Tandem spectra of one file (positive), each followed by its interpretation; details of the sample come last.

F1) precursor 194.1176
Masse 58.066 Int. 29 (C3H8N+ loss of C8H8O2) | Masse 81.070 Int. 15 (C6H9+ loss of C5H7NO2) | Masse 89.060 Int. 16 | Masse 93.070 Int. 27 (C7H9+ loss of C4H7NO2) | Masse 95.050 Int. 17 (C6H7O+ loss of C5H9NO) | Masse 107.086 Int. 26 (C8H11+ loss of C3H5NO2)
Masse 109.065 Int. 15 (C7H9O+ loss of C4H7NO) | Masse 109.959 Int. 20 | Masse 121.065 Int. 21 (C8H9O+ loss of C3H7NO) | Masse 121.101 Int. 19 | Masse 135.044 Int. 88 (C8H7O2+ loss of C3H9N) | Masse 135.080 Int. 15 (C9H11O+ loss of C2H5NO)
Masse 135.117 Int. 19 | Masse 137.096 Int. 14 (C9H13O+ loss of C2H3NO) | Masse 141.971 Int. 15 | Masse 142.982 Int. 19 | Masse 149.097 Int. 33 | Masse 154.982 Int. 15
Masse 177.091 Int. 21 (C11H13O2+ loss of NH3) | Masse 179.106 Int. 15 | Masse 188.924 Int. 15 | Masse 194.117 Int. 100 (precursor)
What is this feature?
Ion formula C11H16NO2+; adduct and structure open. Estimated probability 0.96. RT 2.1 min.
Candidates, with the chance of each: 1,3-Benzodioxolylbutanamine, CCC(N)Cc1ccc2c(c1)OCO2 as [M+H]+ 8%; cyclopropyl-(4-methoxyphenyl)methanone, COc1ccc(C(=O)C2CC2)cc1 as [M+NH4]+ 3%; something else 89%

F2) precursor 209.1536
Masse 69.034 Int. 27 (C4H5O+ loss of C9H16O) | Masse 69.070 Int. 21 (C5H9+ loss of C8H12O2) | Masse 71.050 Int. 28 (C4H7O+ loss of C9H14O) | Masse 81.070 Int. 32 (C6H9+ loss of C7H12O2) | Masse 83.050 Int. 29 (C5H7O+ loss of C8H14O) | Masse 93.070 Int. 31 (C7H9+ loss of C6H12O2)
Masse 95.086 Int. 36 (C7H11+ loss of C6H10O2) | Masse 99.044 Int. 32 (C5H7O2+ loss of C8H14) | Masse 107.086 Int. 62 (C8H11+ loss of C5H10O2) | Masse 109.065 Int. 30 (C7H9O+ loss of C6H12O) | Masse 109.101 Int. 22 (C8H13+ loss of C5H8O2) | Masse 121.101 Int. 39
Masse 123.081 Int. 22 (C8H11O+ loss of C5H10O) | Masse 125.096 Int. 100 (C8H13O+ loss of C5H8O) | Masse 133.102 Int. 27 | Masse 135.081 Int. 28 (C9H11O+ loss of C4H10O) | Masse 149.096 Int. 77 | Masse 151.112 Int. 58 (C10H15O+ loss of C3H6O)
Masse 153.091 Int. 61 (C9H13O2+ loss of C4H8) | Masse 163.148 Int. 21 (C12H19+ loss of CH2O2) | Masse 191.143 Int. 40 (C13H19O+ loss of H2O) | Masse 209.153 Int. 64 (precursor)
What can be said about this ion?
Ion formula C13H21O2+; adduct and structure open. Estimated probability 1.00. RT 2.2 min.

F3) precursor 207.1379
Masse 59.050 Int. 39 (C3H7O+ loss of C10H12O) | Masse 69.034 Int. 26 (C4H5O+ loss of C9H14O) | Masse 71.050 Int. 43 (C4H7O+ loss of C9H12O) | Masse 73.065 Int. 67 (C4H9O+ loss of C9H10O) | Masse 81.071 Int. 33 (C6H9+ loss of C7H10O2) | Masse 85.029 Int. 45 (C4H5O2+ loss of C9H14)
Masse 93.070 Int. 41 (C7H9+ loss of C6H10O2) | Masse 105.070 Int. 33 (C8H9+ loss of C5H10O2) | Masse 107.086 Int. 56 (C8H11+ loss of C5H8O2) | Masse 109.101 Int. 26 (C8H13+ loss of C5H6O2) | Masse 119.086 Int. 37 (C9H11+ loss of C4H8O2) | Masse 121.102 Int. 41
Masse 123.080 Int. 43 (C8H11O+ loss of C5H8O) | Masse 123.117 Int. 43 | Masse 125.096 Int. 36 (C8H13O+ loss of C5H6O) | Masse 133.101 Int. 36 | Masse 147.080 Int. 26 (C10H11O+ loss of C3H8O) | Masse 149.096 Int. 100
Masse 151.112 Int. 38 (C10H15O+ loss of C3H4O) | Masse 177.055 Int. 41 | Masse 184.969 Int. 84 | Masse 207.138 Int. 49 (precursor)
Which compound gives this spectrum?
Ion formula C13H19O2+; adduct and structure open. Estimated probability 1.00. RT 2.3 min.

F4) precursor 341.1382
Masse 57.071 Int. 6 (C4H9+) | Masse 74.097 Int. 82 | Masse 75.100 Int. 3 | Masse 137.060 Int. 100 (C8H9O2+) | Masse 138.063 Int. 10 | Masse 175.075 Int. 7 (C11H11O2+ loss of C9H10O3)
Masse 189.090 Int. 3 | Masse 291.100 Int. 4
What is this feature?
Ion formula C20H21O5+; adduct and structure open. Another ion of the same compound would help confirm this. Estimated probability 0.96. RT 2.3 min.

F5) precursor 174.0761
Masse 56.050 Int. 15 (C3H6N+ loss of C4H6O4) | Masse 57.034 Int. 100 (C3H5O+ loss of C4H7NO3) | Masse 57.071 Int. 8 (C4H9+ loss of C3H3NO4) | Masse 86.061 Int. 11 (C4H8NO+ loss of C3H4O3) | Masse 91.055 Int. 7 | Masse 104.071 Int. 33 (C4H10NO2+ loss of C3H2O2)
Masse 105.055 Int. 9 (C4H9O3+ loss of C3H3NO) | Masse 105.070 Int. 10 | Masse 119.086 Int. 11 | Masse 128.071 Int. 20 (C6H10NO2+ loss of CH2O2) | Masse 128.951 Int. 20 | Masse 131.086 Int. 9
Masse 132.066 Int. 15 (C5H10NO3+ loss of C2H2O) | Masse 132.081 Int. 21 | Masse 133.101 Int. 9 | Masse 146.081 Int. 42 (C6H12NO3+ loss of CO) | Masse 146.961 Int. 10 | Masse 148.097 Int. 55
Masse 149.012 Int. 12 | Masse 151.938 Int. 15 | Masse 158.082 Int. 20 | Masse 174.076 Int. 56 (precursor)
Best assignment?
Ion formula C7H12NO4+; adduct and structure open. Estimated probability 0.98. RT 2.1 min.

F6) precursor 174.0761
Masse 55.935 Int. 8 | Masse 56.050 Int. 17 (C3H6N+ loss of C4H6O4) | Masse 57.034 Int. 100 (C3H5O+ loss of C4H7NO3) | Masse 72.045 Int. 8 (C3H6NO+ loss of C4H6O3) | Masse 86.060 Int. 12 (C4H8NO+ loss of C3H4O3) | Masse 104.071 Int. 27 (C4H10NO2+ loss of C3H2O2)
Masse 105.070 Int. 9 | Masse 119.085 Int. 9 | Masse 125.002 Int. 9 | Masse 128.071 Int. 23 (C6H10NO2+ loss of CH2O2) | Masse 128.951 Int. 16 | Masse 131.085 Int. 9
Masse 132.066 Int. 17 (C5H10NO3+ loss of C2H2O) | Masse 132.081 Int. 21 | Masse 133.101 Int. 10 | Masse 146.081 Int. 38 (C6H12NO3+ loss of CO) | Masse 146.961 Int. 11 | Masse 148.097 Int. 49
Masse 149.012 Int. 11 | Masse 151.937 Int. 12 | Masse 158.081 Int. 22 | Masse 174.076 Int. 56 (precursor)
Annotation?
Ion formula C7H12NO4+; adduct and structure open. Estimated probability 0.98. RT 2.0 min.

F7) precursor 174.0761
Masse 56.050 Int. 15 (C3H6N+ loss of C4H6O4) | Masse 57.034 Int. 100 (C3H5O+ loss of C4H7NO3) | Masse 72.045 Int. 10 (C3H6NO+ loss of C4H6O3) | Masse 86.060 Int. 14 (C4H8NO+ loss of C3H4O3) | Masse 104.071 Int. 32 (C4H10NO2+ loss of C3H2O2) | Masse 105.055 Int. 11 (C4H9O3+ loss of C3H3NO)
Masse 105.070 Int. 13 | Masse 119.086 Int. 14 | Masse 128.071 Int. 25 (C6H10NO2+ loss of CH2O2) | Masse 128.951 Int. 18 | Masse 131.086 Int. 11 | Masse 132.066 Int. 16 (C5H10NO3+ loss of C2H2O)
Masse 132.081 Int. 25 | Masse 133.101 Int. 12 | Masse 146.081 Int. 44 (C6H12NO3+ loss of CO) | Masse 146.961 Int. 11 | Masse 148.097 Int. 57 | Masse 149.012 Int. 9
Masse 151.937 Int. 15 | Masse 157.101 Int. 10 | Masse 158.082 Int. 20 | Masse 174.076 Int. 52 (precursor)
What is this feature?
Ion formula C7H12NO4+; adduct and structure open. Estimated probability 0.98. RT 2.3 min.

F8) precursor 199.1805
Masse 55.935 Int. 9 | Masse 57.034 Int. 11 (C3H5O+ loss of C8H18N2) | Masse 72.045 Int. 8 (C3H6NO+ loss of C8H17N) | Masse 74.097 Int. 100 (C4H12N+ loss of C7H11NO) | Masse 81.070 Int. 6 (C6H9+ loss of C5H14N2O) | Masse 83.086 Int. 7 (C6H11+ loss of C5H12N2O)
Masse 100.076 Int. 29 (C5H10NO+ loss of C6H13N) | Masse 107.086 Int. 5 (C8H11+ loss of C3H12N2O) | Masse 128.951 Int. 26 | Masse 131.085 Int. 6 | Masse 135.945 Int. 11 | Masse 145.101 Int. 9
Masse 146.962 Int. 12 | Masse 152.031 Int. 6 | Masse 155.974 Int. 7 | Masse 159.116 Int. 6 | Masse 172.097 Int. 6 | Masse 173.095 Int. 5
Masse 176.973 Int. 8 | Masse 184.076 Int. 19 | Masse 194.943 Int. 9 | Masse 199.180 Int. 22 (precursor)
Best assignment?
C11H23N2O+; most likely C11H22N2O as [M+H]+. No structure assigned. Class: Organic carbonic acids and derivatives. Estimated probability 0.93. RT 2.2 min.
Candidates for C11H22N2O [M+H]+, with the chance of each: 3-cyclohexyl-1,1-diethylurea, CCN(CC)C(=O)NC1CCCCC1 45%; something else 55%

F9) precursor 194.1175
Masse 58.066 Int. 34 (C3H8N+ loss of C8H8O2) | Masse 81.070 Int. 14 (C6H9+ loss of C5H7NO2) | Masse 89.060 Int. 17 | Masse 93.070 Int. 16 (C7H9+ loss of C4H7NO2) | Masse 95.049 Int. 12 (C6H7O+ loss of C5H9NO) | Masse 95.086 Int. 14 (C7H11+ loss of C4H5NO2)
Masse 105.034 Int. 15 (C7H5O+ loss of C4H11NO) | Masse 107.086 Int. 22 (C8H11+ loss of C3H5NO2) | Masse 109.959 Int. 13 | Masse 121.065 Int. 14 (C8H9O+ loss of C3H7NO) | Masse 133.101 Int. 16 | Masse 135.044 Int. 96 (C8H7O2+ loss of C3H9N)
Masse 135.081 Int. 13 (C9H11O+ loss of C2H5NO) | Masse 135.117 Int. 13 | Masse 138.066 Int. 15 | Masse 142.982 Int. 22 | Masse 149.096 Int. 15 | Masse 154.982 Int. 12
Masse 170.974 Int. 12 | Masse 179.106 Int. 16 | Masse 188.925 Int. 11 | Masse 194.117 Int. 100 (precursor)
What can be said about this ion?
Ion formula C11H16NO2+; adduct and structure open. Estimated probability 0.96. RT 1.8 min.

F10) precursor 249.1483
Masse 59.050 Int. 100 (C3H7O+ loss of C12H14O2) | Masse 81.070 Int. 15 (C6H9+ loss of C9H12O3) | Masse 85.065 Int. 11 (C5H9O+ loss of C10H12O2) | Masse 93.070 Int. 12 (C7H9+ loss of C8H12O3) | Masse 95.086 Int. 13 (C7H11+ loss of C8H10O3) | Masse 105.070 Int. 18 (C8H9+ loss of C7H12O3)
Masse 107.086 Int. 12 (C8H11+ loss of C7H10O3) | Masse 109.065 Int. 12 (C7H9O+ loss of C8H12O2) | Masse 119.086 Int. 11 (C9H11+ loss of C6H10O3) | Masse 123.080 Int. 12 (C8H11O+ loss of C7H10O2) | Masse 131.085 Int. 14 | Masse 145.101 Int. 22
Masse 147.080 Int. 12 (C10H11O+ loss of C5H10O2) | Masse 149.096 Int. 12 | Masse 159.117 Int. 11 | Masse 161.096 Int. 14 (C11H13O+ loss of C4H8O2) | Masse 173.096 Int. 15 (C12H13O+ loss of C3H8O2) | Masse 175.111 Int. 12 (C12H15O+ loss of C3H6O2)
Masse 191.107 Int. 17 (C12H15O2+ loss of C3H6O) | Masse 191.143 Int. 11 (C13H19O+ loss of C2H2O2) | Masse 205.122 Int. 12 (C13H17O2+ loss of C2H4O) | Masse 249.148 Int. 17 (precursor)
Best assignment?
C15H21O3+; most likely C15H20O3 as [M+H]+. No structure assigned. Estimated probability 0.91. RT 2.4 min.

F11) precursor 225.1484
Masse 69.034 Int. 46 (C4H5O+ loss of C9H16O2) | Masse 71.050 Int. 40 (C4H7O+ loss of C9H14O2) | Masse 81.071 Int. 59 (C6H9+ loss of C7H12O3) | Masse 83.049 Int. 42 (C5H7O+ loss of C8H14O2) | Masse 85.029 Int. 100 (C4H5O2+ loss of C9H16O) | Masse 90.977 Int. 38
Masse 93.070 Int. 39 (C7H9+ loss of C6H12O3) | Masse 95.085 Int. 39 (C7H11+ loss of C6H10O3) | Masse 97.065 Int. 33 (C6H9O+ loss of C7H12O2) | Masse 99.044 Int. 36 (C5H7O2+ loss of C8H14O) | Masse 107.085 Int. 46 (C8H11+ loss of C5H10O3) | Masse 109.065 Int. 38 (C7H9O+ loss of C6H12O2)
Masse 109.101 Int. 32 (C8H13+ loss of C5H8O3) | Masse 119.085 Int. 43 (C9H11+ loss of C4H10O3) | Masse 121.101 Int. 49 | Masse 123.080 Int. 46 (C8H11O+ loss of C5H10O2) | Masse 123.117 Int. 73 | Masse 125.096 Int. 54 (C8H13O+ loss of C5H8O2)
Masse 133.101 Int. 39 | Masse 149.096 Int. 50 | Masse 199.088 Int. 51 | Masse 207.137 Int. 40
Identity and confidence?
C13H21O3+; most likely C13H20O3 as [M+H]+. No structure assigned. Estimated probability 0.92. RT 2.3 min.

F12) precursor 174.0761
Masse 56.050 Int. 15 (C3H6N+ loss of C4H6O4) | Masse 57.034 Int. 100 (C3H5O+ loss of C4H7NO3) | Masse 72.045 Int. 8 (C3H6NO+ loss of C4H6O3) | Masse 86.061 Int. 11 (C4H8NO+ loss of C3H4O3) | Masse 104.071 Int. 33 (C4H10NO2+ loss of C3H2O2) | Masse 105.055 Int. 9 (C4H9O3+ loss of C3H3NO)
Masse 105.070 Int. 11 | Masse 119.086 Int. 11 | Masse 125.003 Int. 11 | Masse 128.071 Int. 22 (C6H10NO2+ loss of CH2O2) | Masse 128.951 Int. 17 | Masse 131.085 Int. 13
Masse 132.066 Int. 14 (C5H10NO3+ loss of C2H2O) | Masse 132.081 Int. 23 | Masse 133.927 Int. 9 | Masse 146.081 Int. 42 (C6H12NO3+ loss of CO) | Masse 146.961 Int. 9 | Masse 148.097 Int. 50
Masse 149.012 Int. 10 | Masse 151.937 Int. 11 | Masse 158.081 Int. 22 | Masse 174.076 Int. 58 (precursor)
What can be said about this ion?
Ion formula C7H12NO4+; adduct and structure open. Estimated probability 0.98. RT 2.3 min.

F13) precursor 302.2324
Masse 57.071 Int. 10 (C4H9+) | Masse 74.097 Int. 100 | Masse 75.100 Int. 4 | Masse 90.977 Int. 3 | Masse 93.070 Int. 3 | Masse 133.102 Int. 4
Masse 159.117 Int. 3 | Masse 187.110 Int. 3 | Masse 215.108 Int. 4 | Masse 226.893 Int. 5
What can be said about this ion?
Ion formula C16H32NO4+; adduct and structure open. Estimated probability 0.97. RT 1.8 min.

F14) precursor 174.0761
Masse 56.050 Int. 12 (C3H6N+ loss of C4H6O4) | Masse 57.034 Int. 100 (C3H5O+ loss of C4H7NO3) | Masse 72.045 Int. 8 (C3H6NO+ loss of C4H6O3) | Masse 86.061 Int. 13 (C4H8NO+ loss of C3H4O3) | Masse 87.044 Int. 9 (C4H7O2+ loss of C3H5NO2) | Masse 104.071 Int. 31 (C4H10NO2+ loss of C3H2O2)
Masse 105.070 Int. 8 | Masse 119.086 Int. 11 | Masse 128.070 Int. 21 (C6H10NO2+ loss of CH2O2) | Masse 128.951 Int. 20 | Masse 131.086 Int. 10 | Masse 132.065 Int. 14 (C5H10NO3+ loss of C2H2O)
Masse 132.080 Int. 19 | Masse 135.945 Int. 7 | Masse 146.081 Int. 40 (C6H12NO3+ loss of CO) | Masse 146.962 Int. 10 | Masse 148.097 Int. 47 | Masse 149.012 Int. 9
Masse 149.098 Int. 7 | Masse 151.938 Int. 13 | Masse 158.081 Int. 19 | Masse 174.076 Int. 48 (precursor)
Identity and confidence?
Ion formula C7H12NO4+; adduct and structure open. Estimated probability 0.98. RT 1.9 min.

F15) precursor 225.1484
Masse 57.071 Int. 29 (C4H9+ loss of C9H12O3) | Masse 67.055 Int. 28 (C5H7+ loss of C8H14O3) | Masse 69.070 Int. 45 (C5H9+ loss of C8H12O3) | Masse 71.050 Int. 37 (C4H7O+ loss of C9H14O2) | Masse 81.070 Int. 39 (C6H9+ loss of C7H12O3) | Masse 85.029 Int. 70 (C4H5O2+ loss of C9H16O)
Masse 90.977 Int. 29 | Masse 93.070 Int. 36 (C7H9+ loss of C6H12O3) | Masse 95.086 Int. 46 (C7H11+ loss of C6H10O3) | Masse 97.065 Int. 30 (C6H9O+ loss of C7H12O2) | Masse 99.044 Int. 39 (C5H7O2+ loss of C8H14O) | Masse 105.070 Int. 30 (C8H9+ loss of C5H12O3)
Masse 107.086 Int. 33 (C8H11+ loss of C5H10O3) | Masse 109.065 Int. 29 (C7H9O+ loss of C6H12O2) | Masse 121.101 Int. 47 | Masse 123.081 Int. 37 (C8H11O+ loss of C5H10O2) | Masse 123.117 Int. 41 | Masse 125.060 Int. 32 (C7H9O2+ loss of C6H12O)
Masse 125.096 Int. 100 (C8H13O+ loss of C5H8O2) | Masse 128.071 Int. 37 | Masse 149.096 Int. 38 | Masse 165.091 Int. 33 (C10H13O2+ loss of C3H8O)
Best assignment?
C13H21O3+; most likely C13H20O3 as [M+H]+. No structure assigned. Estimated probability 0.94. RT 2.1 min.

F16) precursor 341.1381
Masse 57.071 Int. 5 (C4H9+) | Masse 74.097 Int. 69 | Masse 75.100 Int. 3 | Masse 137.060 Int. 100 (C8H9O2+) | Masse 138.063 Int. 10 | Masse 175.075 Int. 6 (C11H11O2+ loss of C9H10O3)
Masse 291.102 Int. 4
Identity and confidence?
Ion formula C20H21O5+; adduct and structure open. Estimated probability 1.00. RT 2.4 min.

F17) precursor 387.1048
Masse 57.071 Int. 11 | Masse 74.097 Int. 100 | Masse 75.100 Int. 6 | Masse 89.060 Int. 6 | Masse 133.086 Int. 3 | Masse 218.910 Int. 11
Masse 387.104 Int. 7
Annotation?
Unassigned. RT 2.3 min.

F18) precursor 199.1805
Masse 55.055 Int. 6 (C4H7+ loss of C7H16N2O) | Masse 55.935 Int. 7 | Masse 57.034 Int. 14 (C3H5O+ loss of C8H18N2) | Masse 72.045 Int. 7 (C3H6NO+ loss of C8H17N) | Masse 74.097 Int. 100 (C4H12N+ loss of C7H11NO) | Masse 83.086 Int. 8 (C6H11+ loss of C5H12N2O)
Masse 93.070 Int. 6 (C7H9+ loss of C4H14N2O) | Masse 95.086 Int. 6 (C7H11+ loss of C4H12N2O) | Masse 100.076 Int. 34 (C5H10NO+ loss of C6H13N) | Masse 107.085 Int. 5 (C8H11+ loss of C3H12N2O) | Masse 128.951 Int. 20 | Masse 131.085 Int. 11
Masse 135.945 Int. 9 | Masse 145.101 Int. 12 | Masse 146.961 Int. 13 | Masse 153.955 Int. 5 | Masse 155.974 Int. 8 | Masse 158.961 Int. 6
Masse 159.116 Int. 8 | Masse 184.075 Int. 9 | Masse 194.943 Int. 10 | Masse 199.181 Int. 20 (precursor)
What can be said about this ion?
C11H23N2O+; most likely C11H22N2O as [M+H]+. No structure assigned. Class: Organic carbonic acids and derivatives. Estimated probability 0.92. RT 2.1 min.
Candidates for C11H22N2O [M+H]+, with the chance of each: 3-cyclohexyl-1,1-diethylurea, CCN(CC)C(=O)NC1CCCCC1 45%; something else 55%

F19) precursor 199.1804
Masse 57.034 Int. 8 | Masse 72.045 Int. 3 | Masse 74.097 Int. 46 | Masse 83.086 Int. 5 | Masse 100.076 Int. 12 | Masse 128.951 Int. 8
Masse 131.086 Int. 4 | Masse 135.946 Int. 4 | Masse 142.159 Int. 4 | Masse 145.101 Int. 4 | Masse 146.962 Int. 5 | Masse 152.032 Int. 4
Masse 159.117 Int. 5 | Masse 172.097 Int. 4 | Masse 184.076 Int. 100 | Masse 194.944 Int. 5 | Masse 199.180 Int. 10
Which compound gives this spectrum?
Not annotated. RT 1.9 min.

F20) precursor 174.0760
Masse 55.935 Int. 9 | Masse 56.050 Int. 17 (C3H6N+ loss of C4H6O4) | Masse 57.034 Int. 100 (C3H5O+ loss of C4H7NO3) | Masse 86.061 Int. 14 (C4H8NO+ loss of C3H4O3) | Masse 104.071 Int. 31 (C4H10NO2+ loss of C3H2O2) | Masse 105.054 Int. 9 (C4H9O3+ loss of C3H3NO)
Masse 105.070 Int. 11 | Masse 118.065 Int. 9 | Masse 119.086 Int. 14 | Masse 128.071 Int. 24 (C6H10NO2+ loss of CH2O2) | Masse 128.951 Int. 18 | Masse 131.086 Int. 14
Masse 132.066 Int. 20 (C5H10NO3+ loss of C2H2O) | Masse 132.081 Int. 25 | Masse 146.081 Int. 46 (C6H12NO3+ loss of CO) | Masse 146.961 Int. 9 | Masse 148.097 Int. 56 | Masse 149.012 Int. 12
Masse 151.937 Int. 11 | Masse 158.081 Int. 18 | Masse 159.080 Int. 9 | Masse 174.076 Int. 46 (precursor)
Annotation?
Ion formula C7H12NO4+; adduct and structure open. Estimated probability 0.98. RT 2.2 min.

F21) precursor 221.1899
Masse 73.047 Int. 58 | Masse 93.070 Int. 46 (C7H9+ loss of C8H16O) | Masse 95.049 Int. 43 (C6H7O+ loss of C9H18) | Masse 95.086 Int. 66 (C7H11+ loss of C8H14O) | Masse 105.070 Int. 61 (C8H9+ loss of C7H16O) | Masse 107.086 Int. 63 (C8H11+ loss of C7H14O)
Masse 109.101 Int. 100 (C8H13+ loss of C7H12O) | Masse 119.086 Int. 71 (C9H11+ loss of C6H14O) | Masse 123.080 Int. 38 (C8H11O+ loss of C7H14) | Masse 133.101 Int. 66 | Masse 135.081 Int. 40 (C9H11O+ loss of C6H14) | Masse 135.117 Int. 44
Masse 147.117 Int. 57 | Masse 149.097 Int. 36 | Masse 155.975 Int. 67 | Masse 163.075 Int. 46 | Masse 177.091 Int. 48 | Masse 177.956 Int. 37
Masse 194.011 Int. 41 | Masse 200.972 Int. 42 | Masse 203.179 Int. 54 (C15H23+ loss of H2O) | Masse 205.086 Int. 37
Annotation?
Ion formula C15H25O+; adduct and structure open. Estimated probability 1.00. RT 2.1 min.
Candidates for C15H24O [M+H]+, with the chance of each: b-Caryophyllene oxide, C=C1CCC2OC2(C)CCC2C1CC2(C)C 10%; something else 90%

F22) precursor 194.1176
Masse 58.066 Int. 32 (C3H8N+ loss of C8H8O2) | Masse 89.060 Int. 17 | Masse 93.070 Int. 19 (C7H9+ loss of C4H7NO2) | Masse 95.086 Int. 14 (C7H11+ loss of C4H5NO2) | Masse 107.086 Int. 23 (C8H11+ loss of C3H5NO2) | Masse 109.959 Int. 17
Masse 121.064 Int. 15 (C8H9O+ loss of C3H7NO) | Masse 121.101 Int. 13 | Masse 133.101 Int. 16 | Masse 135.044 Int. 88 (C8H7O2+ loss of C3H9N) | Masse 135.080 Int. 18 (C9H11O+ loss of C2H5NO) | Masse 135.116 Int. 13
Masse 137.096 Int. 16 (C9H13O+ loss of C2H3NO) | Masse 138.066 Int. 13 | Masse 141.970 Int. 15 | Masse 142.983 Int. 25 | Masse 149.096 Int. 16 | Masse 154.982 Int. 13
Masse 170.973 Int. 14 | Masse 179.106 Int. 12 | Masse 188.924 Int. 15 | Masse 194.117 Int. 100 (precursor)
Annotation?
Ion formula C11H16NO2+; adduct and structure open. Estimated probability 0.96. RT 2.0 min.

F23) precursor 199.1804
Masse 55.935 Int. 7 | Masse 57.034 Int. 9 (C3H5O+ loss of C8H18N2) | Masse 72.045 Int. 8 (C3H6NO+ loss of C8H17N) | Masse 74.097 Int. 100 (C4H12N+ loss of C7H11NO) | Masse 75.100 Int. 6 | Masse 83.086 Int. 8 (C6H11+ loss of C5H12N2O)
Masse 93.070 Int. 7 (C7H9+ loss of C4H14N2O) | Masse 100.076 Int. 30 (C5H10NO+ loss of C6H13N) | Masse 128.951 Int. 26 | Masse 135.946 Int. 10 | Masse 145.101 Int. 8 | Masse 146.961 Int. 16
Masse 152.032 Int. 7 | Masse 153.956 Int. 7 | Masse 157.101 Int. 6 | Masse 159.117 Int. 7 | Masse 172.097 Int. 6 | Masse 176.974 Int. 7
Masse 177.956 Int. 6 | Masse 184.076 Int. 19 | Masse 194.943 Int. 7 | Masse 199.180 Int. 25 (precursor)
Best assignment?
C11H23N2O+; most likely C11H22N2O as [M+H]+. No structure assigned. Class: Organic carbonic acids and derivatives. Estimated probability 0.93. RT 2.4 min.
Candidates for C11H22N2O [M+H]+, with the chance of each: 3-cyclohexyl-1,1-diethylurea, CCN(CC)C(=O)NC1CCCCC1 45%; something else 55%

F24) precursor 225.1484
Masse 69.034 Int. 41 (C4H5O+ loss of C9H16O2) | Masse 81.070 Int. 36 (C6H9+ loss of C7H12O3) | Masse 83.086 Int. 27 (C6H11+ loss of C7H10O3) | Masse 85.029 Int. 71 (C4H5O2+ loss of C9H16O) | Masse 93.070 Int. 28 (C7H9+ loss of C6H12O3) | Masse 95.050 Int. 29 (C6H7O+ loss of C7H14O2)
Masse 95.086 Int. 46 (C7H11+ loss of C6H10O3) | Masse 99.044 Int. 28 (C5H7O2+ loss of C8H14O) | Masse 107.086 Int. 64 (C8H11+ loss of C5H10O3) | Masse 109.065 Int. 40 (C7H9O+ loss of C6H12O2) | Masse 109.101 Int. 32 (C8H13+ loss of C5H8O3) | Masse 119.085 Int. 36 (C9H11+ loss of C4H10O3)
Masse 121.101 Int. 35 | Masse 123.080 Int. 53 (C8H11O+ loss of C5H10O2) | Masse 123.117 Int. 61 | Masse 125.060 Int. 33 (C7H9O2+ loss of C6H12O) | Masse 125.096 Int. 100 (C8H13O+ loss of C5H8O2) | Masse 137.096 Int. 34 (C9H13O+ loss of C4H8O2)
Masse 149.096 Int. 45 | Masse 165.091 Int. 37 (C10H13O2+ loss of C3H8O) | Masse 167.070 Int. 26 (C9H11O3+ loss of C4H10) | Masse 218.093 Int. 55
Which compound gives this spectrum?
Ion formula C13H21O3+; adduct and structure open. Estimated probability 1.00. RT 2.2 min.

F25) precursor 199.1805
Masse 55.935 Int. 6 | Masse 57.034 Int. 11 (C3H5O+ loss of C8H18N2) | Masse 69.070 Int. 6 (C5H9+ loss of C6H14N2O) | Masse 72.045 Int. 10 (C3H6NO+ loss of C8H17N) | Masse 74.097 Int. 100 (C4H12N+ loss of C7H11NO) | Masse 83.086 Int. 6 (C6H11+ loss of C5H12N2O)
Masse 93.070 Int. 7 (C7H9+ loss of C4H14N2O) | Masse 100.076 Int. 31 (C5H10NO+ loss of C6H13N) | Masse 107.086 Int. 7 (C8H11+ loss of C3H12N2O) | Masse 119.085 Int. 6 | Masse 128.951 Int. 22 | Masse 131.085 Int. 8
Masse 135.945 Int. 9 | Masse 145.101 Int. 10 | Masse 146.961 Int. 12 | Masse 152.031 Int. 8 | Masse 153.956 Int. 8 | Masse 159.118 Int. 10
Masse 172.097 Int. 6 | Masse 184.076 Int. 13 | Masse 194.943 Int. 12 | Masse 199.180 Int. 20 (precursor)
Best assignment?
C11H23N2O+; most likely C11H22N2O as [M+H]+. No structure assigned. Class: Organic carbonic acids and derivatives. Estimated probability 0.92. RT 2.3 min.
Candidates for C11H22N2O [M+H]+, with the chance of each: 3-cyclohexyl-1,1-diethylurea, CCN(CC)C(=O)NC1CCCCC1 45%; something else 55%

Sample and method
Source given for the study: environmental samples
Acquired on: Q Exactive HF
Preparation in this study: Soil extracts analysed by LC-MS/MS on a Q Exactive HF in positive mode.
Setting: forest
Method: positive mode LC-MS/MS, Q Exactive HF
Material: forest soil
Dataset: Tuebingen Forest Soil Meta-Metabolome
Tags: Soil, Meta-Metabolome
